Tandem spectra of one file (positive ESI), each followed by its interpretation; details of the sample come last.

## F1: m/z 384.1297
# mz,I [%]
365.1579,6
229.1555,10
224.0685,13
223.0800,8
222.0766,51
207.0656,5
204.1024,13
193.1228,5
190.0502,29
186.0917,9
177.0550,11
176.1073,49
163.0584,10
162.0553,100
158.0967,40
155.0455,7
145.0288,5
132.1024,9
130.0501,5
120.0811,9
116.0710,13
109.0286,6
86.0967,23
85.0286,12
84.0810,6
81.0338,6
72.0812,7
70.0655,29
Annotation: Likely formula C17H21NO9 ([M+H]+, ion C17H22NO9+). tR 2.4 min.
Peaks: 70.0655 C4H8N+; 72.0812 C4H10N+; 81.0338 C5H5O+; 84.0810 C5H10N+; 85.0286 C4H5O2+; 86.0967 C5H12N+; 109.0286 C6H5O2+; 116.0710 C5H10NO2+; 120.0811 C8H10N+; 130.0501 C5H8NO3+; 132.1024 C6H14NO2+; 145.0288 C9H5O2+; 158.0967 C11H12N+; 162.0553 C9H8NO2+; 176.1073 C11H14NO+; 177.0550 C10H9O3+; 186.0917 C12H12NO+; 190.0502 C10H8NO3+; 193.1228 C12H17O2+; 204.1024 C12H14NO2+; 207.0656 C11H11O4+; 222.0766 C11H12NO4+; 224.0685 C11H12O5+•

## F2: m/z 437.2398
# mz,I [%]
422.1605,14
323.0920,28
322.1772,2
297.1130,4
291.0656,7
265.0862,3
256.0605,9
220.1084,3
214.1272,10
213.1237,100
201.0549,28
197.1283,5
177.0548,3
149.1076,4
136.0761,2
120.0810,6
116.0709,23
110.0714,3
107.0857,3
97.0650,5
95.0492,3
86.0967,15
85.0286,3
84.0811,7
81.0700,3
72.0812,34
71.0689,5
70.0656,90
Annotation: Likely formula C21H32N4O6 ([M+H]+, ion C21H33N4O6+). Likely class: Polypeptides. tR 2.4 min.
Ranked candidates for C21H32N4O6 [M+H]+: CCC(C)C(NC(=O)C1CCC(=O)N1)C(=O)N1CCCC1C(=O)N1CCCC1C(=O)O (in silico), p=5%; CC(C)CC(NC(=O)C1CCC(=O)N1)C(=O)N1CCCC1C(=O)N1CCCC1C(=O)O (in silico), p=5%; not listed, p=90%
Peaks: 70.0656 C4H8N+; 72.0812 C4H10N+; 84.0811 C5H10N+; 86.0967 C5H12N+; 97.0650 C6H9O+; 116.0709 C5H10NO2+; 120.0810 C8H10N+; 197.1283 C10H17N2O2+; 201.0549 C12H9O3+; 213.1237 C10H17N2O3+; 297.1130 C18H17O4+

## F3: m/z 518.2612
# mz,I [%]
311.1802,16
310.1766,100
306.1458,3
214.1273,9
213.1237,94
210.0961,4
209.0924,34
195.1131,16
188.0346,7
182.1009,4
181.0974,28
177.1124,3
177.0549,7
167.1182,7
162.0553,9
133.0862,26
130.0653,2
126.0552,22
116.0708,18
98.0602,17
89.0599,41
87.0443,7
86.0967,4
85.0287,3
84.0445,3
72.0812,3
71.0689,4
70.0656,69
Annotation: Likely formula C25H35N5O7 ([M+H]+, ion C25H36N5O7+). tR 2.4 min.
Peaks: 70.0656 C4H8N+; 86.0967 C5H12N+; 87.0443 C4H7O2+; 98.0602 C5H8NO+; 116.0708 C5H10NO2+; 126.0552 C6H8NO2+; 162.0553 C9H8NO2+; 167.1182 C9H15N2O+; 177.0549 C10H9O3+; 181.0974 C9H13N2O2+; 188.0346 C10H6NO3+; 195.1131 C10H15N2O2+; 209.0924 C10H13N2O3+; 213.1237 C10H17N2O3+; 310.1766 C15H24N3O4+

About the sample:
Organism: Mus musculus
MS platform: Q Exactive
Study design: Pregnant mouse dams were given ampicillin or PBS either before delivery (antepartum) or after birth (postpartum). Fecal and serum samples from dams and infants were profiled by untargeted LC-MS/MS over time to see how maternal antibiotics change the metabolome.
Material: feces
Method: C18 positive mode DDA Q Exactive
Title: Maternal Infant Mouse Antibiotics
